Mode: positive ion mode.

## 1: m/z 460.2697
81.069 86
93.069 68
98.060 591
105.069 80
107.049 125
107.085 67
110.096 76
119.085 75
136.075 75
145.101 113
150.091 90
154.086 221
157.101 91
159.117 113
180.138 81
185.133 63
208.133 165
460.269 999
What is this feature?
Ion formula C26H38NO6+; adduct and structure open. Estimated probability 1.00. Retention 399 s.
Fragment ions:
  81.069 C6H9+
  93.069 C7H9+
  98.060 C5H8NO+
  105.069 C8H9+
  107.049 C7H7O+
  107.085 C8H11+
  110.096 C7H12N+
  119.085 C9H11+
  136.075 C8H10NO+
  145.101 C11H13+
  150.091 C9H12NO+
  154.086 C8H12NO2+
  157.101 C12H13+
  159.117 C12H15+
  180.138 C11H18NO+
  185.133 C14H17+
  208.133 C12H18NO2+
  460.269 C26H38NO6+ precursor

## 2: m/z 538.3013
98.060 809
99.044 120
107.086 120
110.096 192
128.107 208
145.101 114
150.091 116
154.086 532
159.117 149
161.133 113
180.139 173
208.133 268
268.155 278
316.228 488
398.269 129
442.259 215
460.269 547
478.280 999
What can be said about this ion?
Ion formula C28H44NO9+; adduct and structure open. Estimated probability 1.00. Retention 400 s.
Fragment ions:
  98.060 C5H8NO+
  99.044 C5H7O2+
  107.086 C8H11+
  110.096 C7H12N+
  128.107 C7H14NO+
  145.101 C11H13+
  150.091 C9H12NO+
  154.086 C8H12NO2+
  159.117 C12H15+
  161.133 C12H17+
  180.139 C11H18NO+
  208.133 C12H18NO2+
  268.155 C14H22NO4+
  316.228 C20H30NO2+
  398.269 C25H36NO3+
  442.259 C26H36NO5+
  460.269 C26H38NO6+
  478.280 C26H40NO7+

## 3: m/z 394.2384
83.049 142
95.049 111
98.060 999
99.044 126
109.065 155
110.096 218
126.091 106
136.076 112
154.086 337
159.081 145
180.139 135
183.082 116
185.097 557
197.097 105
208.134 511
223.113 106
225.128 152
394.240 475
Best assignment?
Ion formula C25H32NO3+; adduct and structure open. This ion alone may not settle the call. Estimated probability 0.93. Retention 404 s.
Fragment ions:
  83.049 C5H7O+
  95.049 C6H7O+
  98.060 C5H8NO+
  99.044 C5H7O2+
  109.065 C7H9O+
  110.096 C7H12N+
  126.091 C7H12NO+
  136.076 C8H10NO+
  154.086 C8H12NO2+
  159.081 C11H11O+
  180.139 C11H18NO+
  185.097 C13H13O+
  197.097 C14H13O+
  208.134 C12H18NO2+
  225.128 C16H17O+
  394.240 C25H32NO3+ precursor

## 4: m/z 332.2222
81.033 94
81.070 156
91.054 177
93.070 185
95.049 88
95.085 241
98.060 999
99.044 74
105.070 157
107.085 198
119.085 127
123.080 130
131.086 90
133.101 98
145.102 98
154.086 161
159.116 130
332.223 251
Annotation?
Ion formula C20H30NO3+; adduct and structure open. Estimated probability 1.00. Retention 406 s.
Fragment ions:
  81.033 C5H5O+
  81.070 C6H9+
  91.054 C7H7+
  93.070 C7H9+
  95.049 C6H7O+
  95.085 C7H11+
  98.060 C5H8NO+
  99.044 C5H7O2+
  105.070 C8H9+
  107.085 C8H11+
  119.085 C9H11+
  123.080 C8H11O+
  131.086 C10H11+
  133.101 C10H13+
  145.102 C11H13+
  154.086 C8H12NO2+
  159.116 C12H15+
  332.223 C20H30NO3+ precursor

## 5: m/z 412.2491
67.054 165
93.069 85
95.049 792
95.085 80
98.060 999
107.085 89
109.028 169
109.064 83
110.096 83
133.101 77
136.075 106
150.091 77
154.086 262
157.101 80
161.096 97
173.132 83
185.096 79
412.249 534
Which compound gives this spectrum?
Ion formula C25H34NO4+; adduct and structure open. May be an in-source fragment. Estimated probability 0.98. Retention 406 s.
Fragment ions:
  67.054 C5H7+
  93.069 C7H9+
  95.049 C6H7O+
  95.085 C7H11+
  98.060 C5H8NO+
  107.085 C8H11+
  109.028 C6H5O2+
  109.064 C7H9O+
  110.096 C7H12N+
  133.101 C10H13+
  136.075 C8H10NO+
  150.091 C9H12NO+
  154.086 C8H12NO2+
  157.101 C12H13+
  161.096 C11H13O+
  173.132 C13H17+
  185.096 C13H13O+
  412.249 C25H34NO4+ precursor

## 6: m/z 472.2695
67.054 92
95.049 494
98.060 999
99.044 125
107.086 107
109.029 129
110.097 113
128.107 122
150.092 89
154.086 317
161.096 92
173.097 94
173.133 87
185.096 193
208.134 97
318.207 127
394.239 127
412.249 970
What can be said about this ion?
Ion formula C27H38NO6+; adduct and structure open. Estimated probability 1.00. Retention 407 s.
Fragment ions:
  67.054 C5H7+
  95.049 C6H7O+
  98.060 C5H8NO+
  99.044 C5H7O2+
  107.086 C8H11+
  109.029 C6H5O2+
  110.097 C7H12N+
  128.107 C7H14NO+
  150.092 C9H12NO+
  154.086 C8H12NO2+
  161.096 C11H13O+
  173.097 C12H13O+
  173.133 C13H17+
  185.096 C13H13O+
  208.134 C12H18NO2+
  318.207 C19H28NO3+
  394.239 C25H32NO3+
  412.249 C25H34NO4+

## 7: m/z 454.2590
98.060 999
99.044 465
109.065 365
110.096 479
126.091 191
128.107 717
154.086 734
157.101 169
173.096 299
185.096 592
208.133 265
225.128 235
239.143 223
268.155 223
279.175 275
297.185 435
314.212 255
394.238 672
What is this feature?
Ion formula C27H36NO5+; adduct and structure open. Estimated probability 0.99. Retention 407 s.
Fragment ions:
  98.060 C5H8NO+
  99.044 C5H7O2+
  109.065 C7H9O+
  110.096 C7H12N+
  126.091 C7H12NO+
  128.107 C7H14NO+
  154.086 C8H12NO2+
  157.101 C12H13+
  173.096 C12H13O+
  185.096 C13H13O+
  208.133 C12H18NO2+
  225.128 C16H17O+
  239.143 C17H19O+
  268.155 C14H22NO4+
  279.175 C20H23O+
  297.185 C20H25O2+
  314.212 C20H28NO2+
  394.238 C25H32NO3+

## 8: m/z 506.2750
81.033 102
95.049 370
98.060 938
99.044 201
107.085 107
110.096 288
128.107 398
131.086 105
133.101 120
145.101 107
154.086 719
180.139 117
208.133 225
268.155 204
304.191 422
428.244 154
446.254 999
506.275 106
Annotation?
Ion C27H40NO8+, likely [M+H]+ of C27H39NO8; structure open. Estimated probability 0.83. Retention 407 s.
Fragment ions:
  81.033 C5H5O+
  95.049 C6H7O+
  98.060 C5H8NO+
  99.044 C5H7O2+
  107.085 C8H11+
  110.096 C7H12N+
  128.107 C7H14NO+
  131.086 C10H11+
  133.101 C10H13+
  145.101 C11H13+
  154.086 C8H12NO2+
  180.139 C11H18NO+
  208.133 C12H18NO2+
  268.155 C14H22NO4+
  304.191 C18H26NO3+
  428.244 C25H34NO5+
  446.254 C25H36NO6+
  506.275 C27H40NO8+ precursor

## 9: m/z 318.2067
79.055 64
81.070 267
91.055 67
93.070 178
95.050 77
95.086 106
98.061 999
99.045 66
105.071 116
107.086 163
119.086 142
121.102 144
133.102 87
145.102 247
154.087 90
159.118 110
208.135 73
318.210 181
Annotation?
Ion formula C19H28NO3+; adduct and structure open. May be an in-source fragment. Estimated probability 0.99. Retention 407 s.
Fragment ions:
  79.055 C6H7+
  81.070 C6H9+
  91.055 C7H7+
  93.070 C7H9+
  95.050 C6H7O+
  95.086 C7H11+
  98.061 C5H8NO+
  99.045 C5H7O2+
  105.071 C8H9+
  107.086 C8H11+
  119.086 C9H11+
  121.102 C9H13+
  318.210 C19H28NO3+ precursor

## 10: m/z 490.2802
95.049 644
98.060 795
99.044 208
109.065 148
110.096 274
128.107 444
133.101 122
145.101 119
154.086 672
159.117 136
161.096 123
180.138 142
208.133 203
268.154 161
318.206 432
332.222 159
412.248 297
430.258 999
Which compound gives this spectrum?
Ion formula C27H40NO7+; adduct and structure open. Estimated probability 1.00. Retention 407 s.
Fragment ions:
  95.049 C6H7O+
  98.060 C5H8NO+
  99.044 C5H7O2+
  109.065 C7H9O+
  110.096 C7H12N+
  128.107 C7H14NO+
  133.101 C10H13+
  145.101 C11H13+
  154.086 C8H12NO2+
  159.117 C12H15+
  161.096 C11H13O+
  180.138 C11H18NO+
  208.133 C12H18NO2+
  268.154 C14H22NO4+
  318.206 C19H28NO3+
  332.222 C20H30NO3+
  412.248 C25H34NO4+
  430.258 C25H36NO5+

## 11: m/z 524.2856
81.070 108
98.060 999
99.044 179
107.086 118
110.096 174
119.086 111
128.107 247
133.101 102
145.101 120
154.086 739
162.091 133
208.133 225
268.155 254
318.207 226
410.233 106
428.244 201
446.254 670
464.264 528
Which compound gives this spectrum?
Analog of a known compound (CC(=O)OC(C)C=CC(=O)NC1CC(C)C(CC=C(C)C=CC2OC(C)(O)CC3(CO3)C2O)OC1C); mass difference +15.9949, +O. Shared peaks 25, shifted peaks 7. Likely C27H41NO9, observed as [M+H]+. Treat the relationship as a lead only. Retention 408 s.
Fragment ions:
  81.070 C6H9+
  98.060 C5H8NO+
  99.044 C5H7O2+
  107.086 C8H11+
  110.096 C7H12N+
  119.086 C9H11+
  128.107 C7H14NO+
  133.101 C10H13+
  145.101 C11H13+
  154.086 C8H12NO2+
  162.091 C10H12NO+
  208.133 C12H18NO2+
  268.155 C14H22NO4+
  318.207 C19H28NO3+
  410.233 C25H32NO4+
  428.244 C25H34NO5+
  446.254 C25H36NO6+
  464.264 C25H38NO7+

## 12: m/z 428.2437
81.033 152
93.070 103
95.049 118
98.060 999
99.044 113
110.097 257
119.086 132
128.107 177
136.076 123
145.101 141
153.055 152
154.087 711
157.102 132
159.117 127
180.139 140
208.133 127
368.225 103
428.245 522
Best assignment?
Ion formula C25H34NO5+; adduct and structure open. Estimated probability 1.00. Retention 408 s.
Fragment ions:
  81.033 C5H5O+
  93.070 C7H9+
  95.049 C6H7O+
  98.060 C5H8NO+
  99.044 C5H7O2+
  110.097 C7H12N+
  119.086 C9H11+
  128.107 C7H14NO+
  136.076 C8H10NO+
  145.101 C11H13+
  153.055 C8H9O3+
  154.087 C8H12NO2+
  157.102 C12H13+
  159.117 C12H15+
  180.139 C11H18NO+
  208.133 C12H18NO2+
  428.245 C25H34NO5+ precursor

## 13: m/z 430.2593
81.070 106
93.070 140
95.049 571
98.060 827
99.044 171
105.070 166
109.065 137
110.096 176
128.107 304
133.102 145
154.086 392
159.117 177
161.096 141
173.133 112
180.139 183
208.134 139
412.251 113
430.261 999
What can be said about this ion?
Ion formula C25H36NO5+; adduct and structure open. Estimated probability 1.00. Retention 408 s.
Fragment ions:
  81.070 C6H9+
  93.070 C7H9+
  95.049 C6H7O+
  98.060 C5H8NO+
  99.044 C5H7O2+
  105.070 C8H9+
  109.065 C7H9O+
  110.096 C7H12N+
  128.107 C7H14NO+
  133.102 C10H13+
  154.086 C8H12NO2+
  159.117 C12H15+
  161.096 C11H13O+
  173.133 C13H17+
  180.139 C11H18NO+
  208.134 C12H18NO2+
  430.261 C25H36NO5+ precursor

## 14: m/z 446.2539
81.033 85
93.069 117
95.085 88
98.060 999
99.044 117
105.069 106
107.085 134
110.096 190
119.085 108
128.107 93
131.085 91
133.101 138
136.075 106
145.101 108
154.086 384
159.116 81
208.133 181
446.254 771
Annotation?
Ion formula C25H36NO6+; adduct and structure open. Estimated probability 1.00. Retention 410 s.
Fragment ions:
  81.033 C5H5O+
  93.069 C7H9+
  95.085 C7H11+
  98.060 C5H8NO+
  99.044 C5H7O2+
  105.069 C8H9+
  107.085 C8H11+
  110.096 C7H12N+
  119.085 C9H11+
  128.107 C7H14NO+
  131.085 C10H11+
  133.101 C10H13+
  136.075 C8H10NO+
  145.101 C11H13+
  154.086 C8H12NO2+
  159.116 C12H15+
  208.133 C12H18NO2+
  446.254 C25H36NO6+ precursor

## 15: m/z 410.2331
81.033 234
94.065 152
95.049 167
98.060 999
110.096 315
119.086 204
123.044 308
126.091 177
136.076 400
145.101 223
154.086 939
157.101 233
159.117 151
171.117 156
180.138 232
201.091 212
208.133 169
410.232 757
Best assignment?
Ion formula C25H32NO4+; adduct and structure open. This ion alone may not settle the call. Estimated probability 0.91. Retention 411 s.
Fragment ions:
  81.033 C5H5O+
  94.065 C6H8N+
  95.049 C6H7O+
  98.060 C5H8NO+
  110.096 C7H12N+
  119.086 C9H11+
  123.044 C7H7O2+
  126.091 C7H12NO+
  136.076 C8H10NO+
  145.101 C11H13+
  154.086 C8H12NO2+
  157.101 C12H13+
  159.117 C12H15+
  171.117 C13H15+
  180.138 C11H18NO+
  201.091 C13H13O2+
  208.133 C12H18NO2+
  410.232 C25H32NO4+ precursor

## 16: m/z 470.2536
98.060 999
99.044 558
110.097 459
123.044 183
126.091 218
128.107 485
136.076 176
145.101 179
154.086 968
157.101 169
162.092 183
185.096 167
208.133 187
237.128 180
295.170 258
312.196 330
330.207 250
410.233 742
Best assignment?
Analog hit: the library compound | CC(=O)OC(C)C=CC(=O)NC1CC(C)C(CC=C(C)C=CC2OC(C)(O)CC3(CO3)C2O)OC1C | [M+H-2H2O]+ | delta -2.0157 | -H2. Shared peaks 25, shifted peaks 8. Ion formula C27H36NO6+. The scaffold is a hypothesis. Retention 411 s.
Fragment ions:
  98.060 C5H8NO+
  99.044 C5H7O2+
  110.097 C7H12N+
  126.091 C7H12NO+
  128.107 C7H14NO+
  145.101 C11H13+
  154.086 C8H12NO2+
  157.101 C12H13+
  162.092 C10H12NO+
  185.096 C13H13O+
  208.133 C12H18NO2+
  237.128 C17H17O+
  295.170 C20H23O2+
  312.196 C20H26NO2+
  330.207 C20H28NO3+
  410.233 C25H32NO4+

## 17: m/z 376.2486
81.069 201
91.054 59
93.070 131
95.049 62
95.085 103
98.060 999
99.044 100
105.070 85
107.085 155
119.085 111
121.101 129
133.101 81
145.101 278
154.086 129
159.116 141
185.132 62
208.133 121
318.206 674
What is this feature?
Ion formula C22H34NO4+; adduct and structure open. Estimated probability 0.95. Retention 411 s.
Fragment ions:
  81.069 C6H9+
  91.054 C7H7+
  93.070 C7H9+
  95.049 C6H7O+
  95.085 C7H11+
  98.060 C5H8NO+
  99.044 C5H7O2+
  105.070 C8H9+
  107.085 C8H11+
  119.085 C9H11+
  121.101 C9H13+
  133.101 C10H13+
  145.101 C11H13+
  154.086 C8H12NO2+
  159.116 C12H15+
  185.132 C14H17+
  208.133 C12H18NO2+
  318.206 C19H28NO3+

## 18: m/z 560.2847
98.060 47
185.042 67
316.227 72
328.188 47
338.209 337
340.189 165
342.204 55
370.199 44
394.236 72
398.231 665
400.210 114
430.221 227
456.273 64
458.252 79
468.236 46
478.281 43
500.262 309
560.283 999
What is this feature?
Ion C28H43NNaO9+, likely [M+Na]+ of C28H43NO9; structure open. Estimated probability 0.97. Retention 411 s.
Fragment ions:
  98.060 C5H8NO+
  185.042 C6H10NaO5+
  316.227 C20H30NO2+
  328.188 C18H27NNaO3+
  338.209 C20H29NNaO2+
  340.189 C19H27NNaO3+
  342.204 C19H29NNaO3+
  398.231 C22H33NNaO4+
  478.281 C26H40NO7+
  500.262 C26H39NNaO7+
  560.283 C28H43NNaO9+ precursor
Possible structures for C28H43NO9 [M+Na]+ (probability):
  CC(=O)OC(C)C=CC(=O)NC1CC(C)C(CC=C(C)C=CC2CC(O)(CO)CC(CC(=O)O)O2)OC1C (in silico) 0.12
  CC(=O)OC(C)C=CC(=O)NC1CC(C)C(CC=C(C)C=CC2CC(C)(O)CC(O)(CC(=O)O)O2)OC1C 0.09
  COC(=O)CC1CC(O)C(O)C(C=CC(C)=CCC2OC(C)C(NC(=O)C=CC(C)OC(C)=O)CC2C)O1 0.03
  something else 0.76

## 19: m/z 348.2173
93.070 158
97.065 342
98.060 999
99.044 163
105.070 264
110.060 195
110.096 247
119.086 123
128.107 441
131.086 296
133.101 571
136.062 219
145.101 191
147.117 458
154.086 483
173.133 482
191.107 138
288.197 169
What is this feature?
Ion formula probably C20H30NO4+. Estimated probability 0.90. Retention 415 s.
Fragment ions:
  93.070 C7H9+
  97.065 C6H9O+
  98.060 C5H8NO+
  99.044 C5H7O2+
  105.070 C8H9+
  110.060 C6H8NO+
  110.096 C7H12N+
  119.086 C9H11+
  128.107 C7H14NO+
  131.086 C10H11+
  133.101 C10H13+
  145.101 C11H13+
  147.117 C11H15+
  154.086 C8H12NO2+
  173.133 C13H17+
  191.107 C12H15O2+
  288.197 C18H26NO2+

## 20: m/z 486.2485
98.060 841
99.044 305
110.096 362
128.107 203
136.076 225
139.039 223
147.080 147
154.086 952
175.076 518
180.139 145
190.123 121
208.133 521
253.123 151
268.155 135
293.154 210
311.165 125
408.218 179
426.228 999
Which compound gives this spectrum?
Ion formula C27H36NO7+; adduct and structure open. Estimated probability 0.99. Retention 416 s.
Fragment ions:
  98.060 C5H8NO+
  99.044 C5H7O2+
  110.096 C7H12N+
  128.107 C7H14NO+
  136.076 C8H10NO+
  139.039 C7H7O3+
  147.080 C10H11O+
  154.086 C8H12NO2+
  175.076 C11H11O2+
  180.139 C11H18NO+
  190.123 C12H16NO+
  208.133 C12H18NO2+
  253.123 C17H17O2+
  268.155 C14H22NO4+
  293.154 C20H21O2+
  311.165 C20H23O3+
  408.218 C25H30NO4+
  426.228 C25H32NO5+

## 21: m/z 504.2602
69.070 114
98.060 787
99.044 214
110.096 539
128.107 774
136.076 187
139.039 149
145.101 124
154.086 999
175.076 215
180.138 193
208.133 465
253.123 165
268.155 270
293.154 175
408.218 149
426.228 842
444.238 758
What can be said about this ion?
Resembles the [M+H-H2O]+ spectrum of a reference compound (CC(=O)OC(C)C=CC(=O)NC1CC(C)C(CC=C(C)C=CC2OC(C)(O)CC3(CO3)C2O)OC1C, m/z 490.2799); the precursor differs by +O -H2. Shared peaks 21, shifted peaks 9. That gives C27H38NO8+. The scaffold is a hypothesis. Retention 417 s.
Fragment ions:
  69.070 C5H9+
  98.060 C5H8NO+
  99.044 C5H7O2+
  110.096 C7H12N+
  128.107 C7H14NO+
  145.101 C11H13+
  154.086 C8H12NO2+
  180.138 C11H18NO+
  208.133 C12H18NO2+
  253.123 C17H17O2+
  268.155 C14H22NO4+
  293.154 C20H21O2+
  408.218 C25H30NO4+
  426.228 C25H32NO5+
  444.238 C25H34NO6+

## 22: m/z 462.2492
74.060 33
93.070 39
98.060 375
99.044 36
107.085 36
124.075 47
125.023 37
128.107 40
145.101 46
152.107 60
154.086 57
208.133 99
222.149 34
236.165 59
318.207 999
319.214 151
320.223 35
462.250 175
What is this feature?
Ion formula C25H36NO7+; adduct and structure open. Estimated probability 0.99. Retention 417 s.
Fragment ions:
  98.060 C5H8NO+
  124.075 C7H10NO+
  145.101 C11H13+
  152.107 C9H14NO+
  154.086 C8H12NO2+
  208.133 C12H18NO2+
  236.165 C14H22NO2+
  318.207 C19H28NO3+
  319.214 C19H29NO3+•
  462.250 C25H36NO7+ precursor

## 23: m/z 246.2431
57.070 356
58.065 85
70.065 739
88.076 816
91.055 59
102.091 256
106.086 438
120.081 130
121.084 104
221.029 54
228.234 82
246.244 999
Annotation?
Ion formula C14H32NO2+; adduct and structure open. Estimated probability 1.00. Retention 418 s.
Fragment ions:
  57.070 C4H9+
  246.244 C14H32NO2+ precursor

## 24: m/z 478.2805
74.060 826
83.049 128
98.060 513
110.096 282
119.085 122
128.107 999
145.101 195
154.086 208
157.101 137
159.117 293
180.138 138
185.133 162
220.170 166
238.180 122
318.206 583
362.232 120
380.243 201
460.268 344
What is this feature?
Ion formula C26H40NO7+; adduct and structure open. Estimated probability 1.00. Retention 418 s.
Fragment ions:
  74.060 C3H8NO+
  83.049 C5H7O+
  98.060 C5H8NO+
  110.096 C7H12N+
  119.085 C9H11+
  128.107 C7H14NO+
  145.101 C11H13+
  154.086 C8H12NO2+
  157.101 C12H13+
  159.117 C12H15+
  180.138 C11H18NO+
  185.133 C14H17+
  220.170 C14H22NO+
  238.180 C14H24NO2+
  318.206 C19H28NO3+
  362.232 C21H32NO4+
  380.243 C21H34NO5+
  460.268 C26H38NO6+

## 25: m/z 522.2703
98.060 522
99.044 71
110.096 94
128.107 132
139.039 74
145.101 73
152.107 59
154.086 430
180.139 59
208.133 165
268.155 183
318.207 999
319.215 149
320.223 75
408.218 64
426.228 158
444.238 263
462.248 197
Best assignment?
Ion C27H40NO9+, likely [M+H]+ of C27H39NO9; structure open. Estimated probability 0.82. Retention 418 s.
Fragment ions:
  98.060 C5H8NO+
  99.044 C5H7O2+
  110.096 C7H12N+
  128.107 C7H14NO+
  139.039 C7H7O3+
  145.101 C11H13+
  152.107 C9H14NO+
  154.086 C8H12NO2+
  180.139 C11H18NO+
  208.133 C12H18NO2+
  268.155 C14H22NO4+
  318.207 C19H28NO3+
  319.215 C19H29NO3+•
  320.223 C19H30NO3+
  408.218 C25H30NO4+
  426.228 C25H32NO5+
  444.238 C25H34NO6+
  462.248 C25H36NO7+

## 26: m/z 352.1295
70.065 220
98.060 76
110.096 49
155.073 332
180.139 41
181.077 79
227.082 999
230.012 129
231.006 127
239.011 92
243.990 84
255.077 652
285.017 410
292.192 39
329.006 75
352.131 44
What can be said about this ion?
Ion C19H18N3O4+, likely [M+H]+ of C19H17N3O4; structure open. Estimated probability 0.94. Retention 420 s.
Fragment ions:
  70.065 C4H8N+
  98.060 C5H8NO+
  110.096 C7H12N+
  155.073 C11H9N+•
  181.077 C12H9N2+
  227.082 C13H11N2O2+
  255.077 C14H11N2O3+
  352.131 C19H18N3O4+ precursor
Possible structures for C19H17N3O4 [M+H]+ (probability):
  CC(=O)c1nc(C(=O)N2CCCC2C(=O)O)cc2c1[nH]c1ccccc12 (in silico) 0.14
  something else 0.86

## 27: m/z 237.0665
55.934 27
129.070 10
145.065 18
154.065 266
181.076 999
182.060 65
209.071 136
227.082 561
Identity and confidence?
Ion formula C14H9N2O2+; adduct and structure open. Estimated probability 0.94. Retention 420 s.
Fragment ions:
  154.065 C11H8N+
  181.076 C12H9N2+
  182.060 C12H8NO+
  209.071 C13H9N2O+

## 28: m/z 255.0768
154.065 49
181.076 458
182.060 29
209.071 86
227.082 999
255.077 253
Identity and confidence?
Ion formula C14H11N2O3+; adduct and structure open. Estimated probability 1.00. Retention 421 s.
Fragment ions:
  154.065 C11H8N+
  181.076 C12H9N2+
  209.071 C13H9N2O+
  227.082 C13H11N2O2+
  255.077 C14H11N2O3+ precursor

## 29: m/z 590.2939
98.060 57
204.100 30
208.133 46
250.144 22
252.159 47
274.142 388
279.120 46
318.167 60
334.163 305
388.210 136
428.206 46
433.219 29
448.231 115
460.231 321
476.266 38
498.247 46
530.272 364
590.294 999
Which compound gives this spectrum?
Ion C29H45NNaO10+, likely [M+Na]+ of C29H45NO10; structure open. Estimated probability 0.99. Retention 421 s.
Fragment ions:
  98.060 C5H8NO+
  204.100 C10H15NNaO2+
  208.133 C12H18NO2+
  250.144 C14H20NO3+
  252.159 C14H22NO3+
  274.142 C14H21NNaO3+
  279.120 C13H20NaO5+
  318.167 C16H25NNaO4+
  334.163 C16H25NNaO5+
  428.206 C22H31NNaO6+
  433.219 C22H34NaO7+
  476.266 C26H38NO7+
  530.272 C27H41NNaO8+
  590.294 C29H45NNaO10+ precursor

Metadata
Organism or sample type: Burkholderia
Instrument: Orbitrap ID-X
Study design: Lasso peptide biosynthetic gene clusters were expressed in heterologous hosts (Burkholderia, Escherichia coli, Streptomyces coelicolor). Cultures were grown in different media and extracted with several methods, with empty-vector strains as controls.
Medium: M9
Extract: butanol
Method: Orbitrap ID-X LC-MS/MS
Project: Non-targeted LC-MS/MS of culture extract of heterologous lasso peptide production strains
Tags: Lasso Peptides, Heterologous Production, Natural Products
